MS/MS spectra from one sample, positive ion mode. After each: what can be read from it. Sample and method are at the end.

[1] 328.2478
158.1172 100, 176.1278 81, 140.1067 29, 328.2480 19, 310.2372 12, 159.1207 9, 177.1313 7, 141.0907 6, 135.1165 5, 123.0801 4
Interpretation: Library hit: CC(C)CC1NC(=O)CCCCCCCC(C)OC(=O)CC1O; C18H33NO4; [M+H]+. Isomers are not excluded. RT = 8.0 min.
Peak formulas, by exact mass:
- 328.2480: precursor
- 310.2372: C18H32NO3+ (loss of H2O)
- 176.1278: C8H18NO3+
- 158.1172: C8H16NO2+
- 140.1067: C8H14NO+
- 135.1165: C10H15+
- 123.0801: C8H11O+

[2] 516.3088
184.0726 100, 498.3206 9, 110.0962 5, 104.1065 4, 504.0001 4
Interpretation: Fragments are those of a lysophosphatidylcholine. Mass fits LPC 18:4, C26H46NO7P, as [M+H]+. RT = 8.4 min.
Peak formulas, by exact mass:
- 184.0726: C5H15NO4P+
- 110.0962: C7H12N+
- 104.1065: C5H14NO+

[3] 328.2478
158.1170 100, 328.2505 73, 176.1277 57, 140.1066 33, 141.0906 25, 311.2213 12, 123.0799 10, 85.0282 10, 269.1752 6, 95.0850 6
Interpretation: [M+H]+ of C18H33NO4; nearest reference CC(C)CC1NC(=O)CCCCCCCC(C)OC(=O)CC1O, or a close isomer. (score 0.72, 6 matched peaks). RT = 6.9 min.
Peak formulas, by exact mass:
- 328.2505: precursor
- 176.1277: C8H18NO3+
- 158.1170: C8H16NO2+
- 140.1066: C8H14NO+
- 123.0799: C8H11O+

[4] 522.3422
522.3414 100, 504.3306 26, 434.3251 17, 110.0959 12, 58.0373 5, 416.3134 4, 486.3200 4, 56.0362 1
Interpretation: Tentative composition C29H48NO7+. RT = 6.2 min.
Peak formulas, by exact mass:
- 522.3414: precursor
- 504.3306: C29H46NO6+ (loss of H2O)
- 486.3200: C29H44NO5+ (loss of 2 H2O)
- 434.3251: C26H44NO4+ (loss of C3H4O3)
- 416.3134: C26H42NO3+
- 110.0959: C7H12N+

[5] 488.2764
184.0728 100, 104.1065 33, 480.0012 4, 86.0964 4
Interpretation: Fragments are those of a lysophosphatidylcholine. Mass fits LPC 16:4, C24H42NO7P, as [M+H]+. The chain is known only by its carbons and double bonds. RT = 7.9 min.
Peak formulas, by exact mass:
- 184.0728: C5H15NO4P+
- 104.1065: C5H14NO+

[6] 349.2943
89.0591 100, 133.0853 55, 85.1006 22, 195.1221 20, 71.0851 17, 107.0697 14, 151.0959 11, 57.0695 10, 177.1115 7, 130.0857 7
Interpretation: Ion C19H41O5+, likely [M+H]+ of C19H40O5; structure open. Likely class: Organooxygen compounds. RT = 9.9 min.
Peak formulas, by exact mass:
- 195.1221: C8H19O5+
- 151.0959: C6H15O4+
- 107.0697: C4H11O3+
- 85.1006: C6H13+
- 71.0851: C5H11+
- 57.0695: C4H9+
Candidates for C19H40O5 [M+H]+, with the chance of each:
- 2-[2-[2-(2-undecoxyethoxy)ethoxy]ethoxy]ethanol, CCCCCCCCCCCOCCOCCOCCOCCO 0.30
- 2-[2-[2-[2-(3-methyldecoxy)ethoxy]ethoxy]ethoxy]ethanol, CCCCCCCC(C)CCOCCOCCOCCOCCO 0.06
- 2-[2-[2-[2-(2-methyldecoxy)ethoxy]ethoxy]ethoxy]ethanol, CCCCCCCCC(C)COCCOCCOCCOCCO 0.05
- 2-[2-[2-[2-(9-methyldecoxy)ethoxy]ethoxy]ethoxy]ethanol, CC(C)CCCCCCCCOCCOCCOCCOCCO 0.04
- 2-[2-[2-[2-(4-methyldecoxy)ethoxy]ethoxy]ethoxy]ethanol, CCCCCCC(C)CCCOCCOCCOCCOCCO 0.03
- other 0.52

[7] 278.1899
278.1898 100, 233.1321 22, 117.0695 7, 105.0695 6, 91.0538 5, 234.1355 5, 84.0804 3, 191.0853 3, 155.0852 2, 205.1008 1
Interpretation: Amitriptyline, C20H23N, [M+H]+, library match (level 2). SMILES CN(C)CCC=C1c2ccccc2CCc2ccccc21. Belongs to Dibenzocycloheptenes. RT = 6.5 min.
Peak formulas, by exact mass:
- 278.1898: precursor
- 233.1321: C18H17+ (loss of C2H7N)
- 205.1008: C16H13+ (loss of C4H11N)
- 191.0853: C15H11+ (loss of C5H13N)
- 155.0852: C12H11+
- 117.0695: C9H9+
- 105.0695: C8H9+
- 91.0538: C7H7+ benzyl/tropylium
- 84.0804: C5H10N+

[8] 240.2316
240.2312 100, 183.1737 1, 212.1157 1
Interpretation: Composition C15H30NO+; not identified further. Possibly formed in the source. RT = 7.6 min.
Peak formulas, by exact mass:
- 240.2312: precursor
- 183.1737: C12H23O+ (loss of C3H7N)

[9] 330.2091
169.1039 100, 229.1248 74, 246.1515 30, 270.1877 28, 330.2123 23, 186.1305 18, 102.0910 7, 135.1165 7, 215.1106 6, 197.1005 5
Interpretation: Ion C17H32NO3S+, likely [M+H]+ of C17H31NO3S; structure open. Likely class: Carboxylic acids and derivatives. RT = 9.8 min.
Peak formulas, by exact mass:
- 330.2123: precursor
- 270.1877: C15H28NOS+ (loss of C2H4O2)
- 246.1515: C12H24NO2S+ (loss of C5H8O)
- 229.1248: C12H21O2S+
- 186.1305: C10H20NS+
- 169.1039: C10H17S+
- 135.1165: C10H15+
- 102.0910: C5H12NO+

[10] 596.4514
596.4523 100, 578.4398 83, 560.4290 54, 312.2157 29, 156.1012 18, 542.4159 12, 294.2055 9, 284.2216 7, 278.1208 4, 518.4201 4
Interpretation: Composition C34H62NO7+; not identified further. RT = 8.7 min.
Peak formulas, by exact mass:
- 596.4523: precursor
- 578.4398: C34H60NO6+ (loss of H2O)
- 560.4290: C34H58NO5+ (loss of 2 H2O)
- 312.2157: C17H30NO4+
- 294.2055: C17H28NO3+
- 284.2216: C16H30NO3+
- 156.1012: C8H14NO2+

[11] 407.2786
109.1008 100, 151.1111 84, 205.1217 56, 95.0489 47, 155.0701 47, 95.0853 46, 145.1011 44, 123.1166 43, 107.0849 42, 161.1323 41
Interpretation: Composition C24H39O5+; not identified further. RT = 9.4 min.
Peak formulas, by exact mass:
- 205.1217: C13H17O2+
- 161.1323: C12H17+
- 155.0701: C8H11O3+
- 151.1111: C10H15O+
- 145.1011: C11H13+
- 123.1166: C9H15+
- 109.1008: C8H13+
- 107.0849: C8H11+
- 95.0853: C7H11+
- 95.0489: C6H7O+

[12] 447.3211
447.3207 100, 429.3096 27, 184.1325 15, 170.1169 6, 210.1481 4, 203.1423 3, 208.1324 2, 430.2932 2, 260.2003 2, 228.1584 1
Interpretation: Composition C26H43N2O4+; not identified further. RT = 6.7 min.
Peak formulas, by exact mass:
- 447.3207: precursor
- 430.2932: C26H40NO4+ (loss of NH3)
- 429.3096: C26H41N2O3+ (loss of H2O)
- 260.2003: C17H26NO+
- 228.1584: C12H22NO3+
- 210.1481: C12H20NO2+
- 208.1324: C12H18NO2+
- 203.1423: C14H19O+
- 184.1325: C10H18NO2+
- 170.1169: C9H16NO2+
Candidates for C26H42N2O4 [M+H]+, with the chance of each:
- CC(C=CC1CC2(CO2)CC(CN)O1)=CCC1OC(C)C(NC(=O)C=CC(C)C)CC1C 0.23
- CC1=NC2CCCCCCCC(=O)OC3CCC(CCCCCC(=O)OC1CC2)N=C3C (in silico) 0.03
- other 0.74

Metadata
Source given for the study: environmental samples
Acquired on: LTQ Orbitrap Elite
Preparation in this study: Seawater dissolved organic matter extracted by PPL solid-phase extraction; DDA LC-MS/MS in positive mode on an LTQ Orbitrap Elite.
Method: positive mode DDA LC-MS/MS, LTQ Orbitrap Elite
Setting: coastal pier, diel sampling
Material: seawater dissolved organic matter
Extract: PPL solid-phase extraction
Project: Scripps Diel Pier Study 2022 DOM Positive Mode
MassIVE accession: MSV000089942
